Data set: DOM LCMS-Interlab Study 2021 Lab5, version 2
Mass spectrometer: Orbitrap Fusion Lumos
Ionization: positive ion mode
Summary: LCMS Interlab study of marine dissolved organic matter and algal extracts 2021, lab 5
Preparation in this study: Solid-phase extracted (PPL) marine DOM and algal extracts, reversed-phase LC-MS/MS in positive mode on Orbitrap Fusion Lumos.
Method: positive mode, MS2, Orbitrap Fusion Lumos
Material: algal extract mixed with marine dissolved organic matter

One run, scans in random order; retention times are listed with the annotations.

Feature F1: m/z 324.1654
{"mz_values": [60.0442,74.0597,82.0648,84.0441,87.0437,88.0754,94.0648,98.0597,112.0754,116.0702,127.0387,130.0860,139.0387,146.0809,158.0809,190.1071,242.1020,260.1127,274.1282,292.1389,306.1536,324.1636], "intensity_values": [7,12,5,10,20,7,8,16,7,8,7,67,6,11,6,8,6,13,12,100,6,51], "ann": ["C2H6NO+","C3H8NO+","C5H8N+","C4H6NO+","C4H7O2+","C4H10NO+","C6H8N+","C5H8NO+","C6H10NO+","C5H10NO2+","C6H7O3+ (loss of C7H19NO5)","C6H12NO2+ (loss of C7H14O6)","C7H7O3+ (loss of C6H19NO5)","C6H12NO3+ (loss of C7H14O5)","C7H12NO3+ (loss of C6H14O5)","C8H16NO4+ (loss of C5H10O4)","C11H16NO5+ (loss of C2H10O3)","C11H18NO6+ (loss of C2H8O2)","C12H20NO6+ (loss of CH6O2)","C12H22NO7+ (loss of CH4O)","C13H24NO7+ (loss of H2O)","C13H26NO8+ (precursor)"]}
Result: Composition C13H26NO8+; not identified further. Class: Organooxygen compounds. Observed at 1.36 min.

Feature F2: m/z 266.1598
{"mz_values": [57.0333,60.0806,73.0281,75.0438,101.0595,103.0387,104.1068,147.0650,175.0599,266.1598], "intensity_values": [11,2,11,4,3,18,4,2,2,100], "ann": ["C3H5O+","","C3H5O2+ (loss of C8H19NO4)","C3H7O2+ (loss of C8H17NO4)","C5H9O2+ (loss of C6H15NO4)","C4H7O3+ (loss of C7H17NO3)","","C6H11O4+ (loss of C5H13NO2)","","C11H24NO6+ (precursor)"]}
Result: Precursor ion composition C11H24NO6+; no structure assigned. Observed at 0.70 min.

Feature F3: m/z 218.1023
{"mz_values": [60.0442,72.0441,83.0488,84.0441,85.0281,96.0441,97.0281,98.0597,99.0438,108.0441,109.0281,111.0438,116.0703,126.0547,128.0704,138.0547,140.0703,144.0653,158.0810,159.0650,168.0653,218.1024], "intensity_values": [11,6,9,72,12,22,9,47,100,8,6,13,7,75,7,56,24,26,11,8,8,13], "ann": ["C2H6NO+ (loss of C7H10O4)","C3H6NO+ (loss of C6H10O4)","C5H7O+ (loss of C4H9NO4)","C4H6NO+ (loss of C5H10O4)","","C5H6NO+ (loss of C4H10O4)","C5H5O2+ (loss of C4H11NO3)","C5H8NO+ (loss of C4H8O4)","C5H7O2+ (loss of C4H9NO3)","C6H6NO+ (loss of C3H10O4)","C6H5O2+ (loss of C3H11NO3)","C6H7O2+ (loss of C3H9NO3)","C5H10NO2+ (loss of C4H6O3)","C6H8NO2+ (loss of C3H8O3)","C6H10NO2+ (loss of C3H6O3)","C7H8NO2+ (loss of C2H8O3)","C7H10NO2+ (loss of C2H6O3)","C6H10NO3+ (loss of C3H6O2)","C7H12NO3+ (loss of C2H4O2)","","C8H10NO3+ (loss of CH6O2)","C9H16NO5+ (precursor)"]}
Result: Level 3: related to the [M+H-H2O]+ ion of N-Acetyl-D-Mannosamine, CC(=O)NC(C=O)C(O)C(O)C(O)CO, with +CH2 (+14.0157 Da). Ion formula C9H16NO5+. The link is tentative. Observed at 1.21 min.

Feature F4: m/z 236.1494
{"mz_values": [57.0333,58.0649,59.0728,60.0442,60.0806,69.0332,75.0438,84.0441,87.0438,96.0441,97.0280,98.0598,111.0437,115.9640,126.0547,138.0547,144.0654,176.0705,186.0759,218.1020,218.1172,236.1491], "intensity_values": [7,8,6,2,5,3,4,4,5,2,3,2,2,2,5,11,3,2,2,2,2,100], "ann": ["C3H5O+ (loss of C7H17NO4)","C3H8N+ (loss of C7H14O5)","","C2H6NO+ (loss of C8H16O4)","C3H10N+ (loss of C7H12O5)","C4H5O+ (loss of C6H17NO4)","C3H7O2+ (loss of C7H15NO3)","C4H6NO+ (loss of C6H16O4)","C4H7O2+ (loss of C6H15NO3)","C5H6NO+ (loss of C5H16O4)","C5H5O2+ (loss of C5H17NO3)","C5H8NO+ (loss of C5H14O4)","C6H7O2+ (loss of C4H15NO3)","","C6H8NO2+ (loss of C4H14O3)","C7H8NO2+ (loss of C3H14O3)","","","","","","C10H22NO5+ (precursor)"]}
Result: Composition C10H22NO5+; not identified further. Observed at 0.96 min.

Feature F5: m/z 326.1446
{"mz_values": [60.0442,72.0441,74.0598,84.0441,85.0281,87.0438,90.0547,97.0281,99.0438,104.0703,110.0598,114.0547,127.0387,132.0653,146.0809,160.0966,258.0970,276.1076,290.1231,294.1180,308.1338,326.1443], "intensity_values": [21,6,8,5,8,5,9,5,4,7,6,6,5,7,21,6,5,10,16,11,52,100], "ann": ["C2H6NO+","C3H6NO+","C3H8NO+","C4H6NO+","C4H5O2+","C4H7O2+","C3H8NO2+","C5H5O2+","C5H7O2+","C4H10NO2+","C6H8NO+","C5H8NO2+","C6H7O3+ (loss of C6H17NO6)","C5H10NO3+ (loss of C7H14O6)","C6H12NO3+ (loss of C6H12O6)","C7H14NO3+ (loss of C5H10O6)","C11H16NO6+ (loss of CH8O3)","C11H18NO7+ (loss of CH6O2)","C12H20NO7+ (loss of 2 H2O)","C11H20NO8+ (loss of CH4O)","C12H22NO8+ (loss of H2O)","C12H24NO9+ (precursor)"]}
Result: Likely formula C12H23NO9 ([M+H]+, ion C12H24NO9+). Class: Organooxygen compounds. Observed at 0.66 min.

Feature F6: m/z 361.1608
{"mz_values": [86.0596,126.0544,128.0702,134.0595,135.0435,138.0543,180.0648,244.1045,268.1052,269.1121,287.1232,296.0991,297.1074,301.1408,315.1179,317.1321,317.1501,328.1253,331.1488,343.1503,346.1351,361.1593], "intensity_values": [2,3,2,2,3,2,2,4,3,18,3,7,3,3,3,2,2,8,3,4,4,100], "ann": ["C4H8NO+","C6H8NO2+","C6H10NO2+","C8H8NO+","C8H7O2+","C7H8NO2+","C9H10NO3+ (loss of C6H15NO5)","C10H16N2O5+•","C12H16N2O5+•","C12H17N2O5+ (loss of C3H8O3)","C12H19N2O6+ (loss of C3H6O2)","C13H16N2O6+•","C13H17N2O6+ (loss of C2H8O2)","","C13H19N2O7+ (loss of C2H6O)","","","C14H20N2O7+•","C14H23N2O7+ (loss of CH2O)","","","C15H25N2O8+ (precursor)"]}
Result: Likely formula C15H24N2O8 ([M+H]+, ion C15H25N2O8+). Observed at 0.81 min.

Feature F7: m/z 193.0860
{"mz_values": [81.0696,91.0540,93.0697,95.0489,95.0852,105.0696,107.9596,109.0646,119.0852,123.0801,129.0200,133.0646,133.1009,147.0802,147.1166,148.9873,151.0753,164.9822,165.0910,175.0753,175.1113,193.0858], "intensity_values": [39,78,35,37,31,99,40,31,100,41,42,48,79,75,74,37,33,74,43,48,34,100], "ann": ["C6H9+ (loss of C5H4O3)","C7H7+ (loss of C4H6O3)","C7H9+ (loss of C4H4O3)","C6H7O+ (loss of C5H6O2)","C7H11+ (loss of C4H2O3)","C8H9+ (loss of C3H4O3)","","C7H9O+ (loss of C4H4O2)","C9H11+ (loss of C2H2O3)","C8H11O+ (loss of C3H2O2)","","C9H9O+ (loss of C2H4O2)","","C10H11O+ (loss of CH2O2)","","","C9H11O2+ (loss of C2H2O)","","C10H13O2+ (loss of CO)","C11H11O2+ (loss of H2O)","","C11H13O3+ (precursor)"]}
Result: Composition C11H13O3+; not identified further. Observed at 0.45 min.

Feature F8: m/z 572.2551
{"mz_values": [75.0437,99.0437,101.0594,111.0437,115.0750,131.0700,143.0699,175.0961,191.0910,248.1125,266.1230,289.1277,398.1651,572.2543], "intensity_values": [13,18,7,15,12,20,56,20,6,18,100,11,5,44], "ann": ["C3H7O2+","C5H7O2+","C5H9O2+","C6H7O2+","C6H11O2+","C6H11O3+","C7H11O3+","C8H15O4+","C8H15O5+","C10H18NO6+","C10H20NO7+","C13H21O7+","C15H28NO11+ (loss of C8H14O4)","C23H42NO15+ (precursor)"]}
Result: Tentative composition C23H42NO15+. Observed at 1.14 min.

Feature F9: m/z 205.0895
{"mz_values": [55.0176,67.0539,75.0437,83.0487,85.0644,87.0437,95.0488,111.0437,113.0593,115.0386,115.0750,127.0580,143.0699,205.0887], "intensity_values": [45,5,14,65,5,40,4,79,27,100,13,5,35,46], "ann": ["C3H3O+ (loss of C6H14O2S)","C5H7+ (loss of C4H10O3S)","C3H7O2+ (loss of C6H10OS)","C5H7O+ (loss of C4H10O2S)","C5H9O+ (loss of C4H8O2S)","C4H7O2+ (loss of C5H10OS)","C6H7O+ (loss of C3H10O2S)","C6H7O2+ (loss of C3H10OS)","C6H9O2+ (loss of C3H8OS)","C5H7O3+ (loss of C4H10S)","C6H11O2+ (loss of C3H6OS)","C7H11S+ (loss of C2H6O3)","C7H11O3+ (loss of C2H6S)","C9H17O3S+ (precursor)"]}
Result: Tentative composition C9H17O3S+. Observed at 1.12 min.

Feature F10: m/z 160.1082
{"mz_values": [55.0541,56.0493,56.9421,59.0490,72.0441,72.9368,74.0597,82.0648,84.0441,85.0644,86.0597,90.9474,98.0597,100.0753,101.0594,113.9633,114.0910,118.0859,128.0704,131.9740,142.0859,160.1078], "intensity_values": [15,7,19,46,9,14,10,10,8,36,35,15,6,16,100,60,7,9,6,23,8,40], "ann": ["C4H7+ (loss of C2H7N3O2)","C3H6N+ (loss of C3H8N2O2)","","C3H7O+ (loss of C3H7N3O)","C3H6NO+ (loss of C3H8N2O)","","C3H8NO+ (loss of C3H6N2O)","C5H8N+ (loss of CH6N2O2)","C4H6NO+ (loss of C2H8N2O)","C5H9O+ (loss of CH5N3O)","C4H8NO+ (loss of C2H6N2O)","","C5H8NO+ (loss of CH6N2O)","C5H10NO+ (loss of CH4N2O)","C5H9O2+ (loss of CH5N3)","","","C5H12NO2+ (loss of CH2N2)","","","","C6H14N3O2+ (precursor)"]}
Result: Likely formula C6H13N3O2 ([M+H]+, ion C6H14N3O2+). Class: Carboxylic acids and derivatives. Observed at 1.15 min.
Ranked candidates for C6H13N3O2 [M+H]+: Guanidinobutyric acid methyl ester, COC(=O)CCCNC(=N)N, p=0.34; other, p=0.66
